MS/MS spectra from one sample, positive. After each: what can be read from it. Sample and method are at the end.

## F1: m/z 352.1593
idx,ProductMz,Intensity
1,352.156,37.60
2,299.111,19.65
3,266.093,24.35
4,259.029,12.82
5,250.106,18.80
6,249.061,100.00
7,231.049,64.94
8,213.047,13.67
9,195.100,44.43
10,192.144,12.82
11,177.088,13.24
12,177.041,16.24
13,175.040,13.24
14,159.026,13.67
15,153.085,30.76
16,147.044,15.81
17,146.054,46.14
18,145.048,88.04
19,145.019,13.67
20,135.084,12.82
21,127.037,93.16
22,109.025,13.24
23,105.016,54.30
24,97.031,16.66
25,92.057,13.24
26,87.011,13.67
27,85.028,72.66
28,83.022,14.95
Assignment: Likely formula C14H22O9 ([M+NH4]+, ion C14H26NO9+). Estimated probability 0.93. RT = 2.0 min.
Possible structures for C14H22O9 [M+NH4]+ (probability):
CC(C)=CCOC1OC(COC(=O)CC(=O)O)C(O)C(O)C1O (in silico) (8%)
C=CC(C)(C)OC1OC(COC(=O)CC(=O)O)C(O)C(O)C1O (in silico) (3%)
none of these (89%)

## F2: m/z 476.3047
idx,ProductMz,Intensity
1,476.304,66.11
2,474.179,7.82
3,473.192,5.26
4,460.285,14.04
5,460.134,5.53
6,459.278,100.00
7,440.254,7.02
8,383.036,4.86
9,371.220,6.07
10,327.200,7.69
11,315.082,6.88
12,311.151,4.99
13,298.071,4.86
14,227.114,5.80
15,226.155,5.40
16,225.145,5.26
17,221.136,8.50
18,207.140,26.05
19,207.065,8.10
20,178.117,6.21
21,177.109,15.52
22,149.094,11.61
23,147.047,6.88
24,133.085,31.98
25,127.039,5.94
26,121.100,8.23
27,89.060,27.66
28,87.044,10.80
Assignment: Fragment formulas: 459.278 C20H43O11+, 133.085 C6H13O3+. C20H42O11, seen as [M+NH4]+; assigned to decaethylene glycol, OCCOCCOCCOCCOCCOCCOCCOCCOCCOCCO. Estimated probability 0.95. RT = 2.1 min.
Possible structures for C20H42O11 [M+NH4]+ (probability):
decaethylene glycol, OCCOCCOCCOCCOCCOCCOCCOCCOCCOCCO (95%)
none of these (5%)

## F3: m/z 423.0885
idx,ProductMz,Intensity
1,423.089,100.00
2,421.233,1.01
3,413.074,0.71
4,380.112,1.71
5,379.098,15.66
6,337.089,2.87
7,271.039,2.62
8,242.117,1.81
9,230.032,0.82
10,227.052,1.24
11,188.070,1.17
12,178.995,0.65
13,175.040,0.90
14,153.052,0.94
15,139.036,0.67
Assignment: Likely formula C17H20O11 ([M+Na]+, ion C17H20NaO11+). Class: Organooxygen compounds. Estimated probability 0.93. RT = 2.5 min.
Possible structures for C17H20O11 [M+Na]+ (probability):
COC(=O)c1ccccc1OC1OC(COC(=O)CC(=O)O)C(O)C(O)C1O (in silico) (21%)
none of these (79%)

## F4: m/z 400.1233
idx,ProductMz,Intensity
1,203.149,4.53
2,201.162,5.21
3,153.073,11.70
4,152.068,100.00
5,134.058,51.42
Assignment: Likely formula C17H21NO10 ([M+H]+, ion C17H22NO10+). Estimated probability 0.93. RT = 2.9 min.
Possible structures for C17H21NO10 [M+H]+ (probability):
CNc1ccccc1C(=O)OC1OC(COC(=O)CC(=O)O)C(O)C(O)C1O (in silico) (14%)
none of these (86%)

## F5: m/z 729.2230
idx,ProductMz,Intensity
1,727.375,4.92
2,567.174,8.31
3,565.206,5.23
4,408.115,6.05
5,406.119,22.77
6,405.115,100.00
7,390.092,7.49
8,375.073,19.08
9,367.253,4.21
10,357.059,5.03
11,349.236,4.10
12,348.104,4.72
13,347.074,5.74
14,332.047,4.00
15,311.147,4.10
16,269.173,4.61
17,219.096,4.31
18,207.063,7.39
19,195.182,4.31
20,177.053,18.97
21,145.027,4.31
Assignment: Main product ions: 405.115 C20H21O9+, 207.063 C11H11O4+, 177.053 C10H9O3+. Likely formula C32H40O19 ([M+H]+, ion C32H41O19+). Estimated probability 0.93. RT = 3.0 min

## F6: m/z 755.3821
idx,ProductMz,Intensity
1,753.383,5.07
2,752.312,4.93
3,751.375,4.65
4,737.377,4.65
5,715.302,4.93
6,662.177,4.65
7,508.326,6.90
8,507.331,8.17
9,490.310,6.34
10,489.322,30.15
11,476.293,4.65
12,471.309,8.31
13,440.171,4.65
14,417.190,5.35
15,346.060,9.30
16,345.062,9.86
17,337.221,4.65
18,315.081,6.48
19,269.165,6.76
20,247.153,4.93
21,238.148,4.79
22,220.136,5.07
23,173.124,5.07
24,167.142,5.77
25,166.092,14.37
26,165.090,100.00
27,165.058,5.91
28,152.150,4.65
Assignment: Fragments: 220.136 C8H16F2N5+, 165.058 C4H7F2N4O+. Best formula C41H48F2N8O4 as [M+H]+; not identified further. RT = 4.0 min

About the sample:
Species: Citrus sinensis
Acquired on: maXis 4G
This injection: extract: ethanol (100%); material: leaf
Dataset: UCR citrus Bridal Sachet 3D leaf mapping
